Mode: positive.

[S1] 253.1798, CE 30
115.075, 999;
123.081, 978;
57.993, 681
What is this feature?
Composition C15H25O3+; not identified further. Elutes at 28.6 min.
Peak assignments: 115.075 C6H11O2+ | 123.081 C8H11O+

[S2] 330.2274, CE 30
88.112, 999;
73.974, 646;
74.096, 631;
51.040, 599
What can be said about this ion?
Composition C17H32NO5+; not identified further. Elutes at 28.8 min.
Possible structures for C17H28O5 [M+NH4]+ (probability): Arteether, CCOC1OC2OC3(C)CCC4C(C)CCC(C1C)C24OO3, p=26% | none of these, p=74%
Peak assignments: 74.096 C4H12N+ | 88.112 C5H14N+

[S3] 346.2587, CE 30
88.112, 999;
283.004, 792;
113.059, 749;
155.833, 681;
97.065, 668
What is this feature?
Composition C18H36NO5+; not identified further. Elutes at 28.7 min.
Peak assignments: 88.112 C5H14N+ | 97.065 C6H9O+ | 113.059 C6H9O2+

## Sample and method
Organism or sample type: Caenorhabditis elegans
MS platform: Thermo Orbitrap ID-X Tribrid
Study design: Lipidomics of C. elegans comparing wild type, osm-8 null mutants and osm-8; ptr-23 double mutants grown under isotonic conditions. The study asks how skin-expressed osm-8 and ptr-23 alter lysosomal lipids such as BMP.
Sample: time: day 1 adult; material: whole worms (day 1 adults); method: positive mode lipidomics, C18; genotype: osm-8(dr170) ptr-23(dr180) double mutant; medium: NGM plates with OP50, 51 mM NaCl
Title: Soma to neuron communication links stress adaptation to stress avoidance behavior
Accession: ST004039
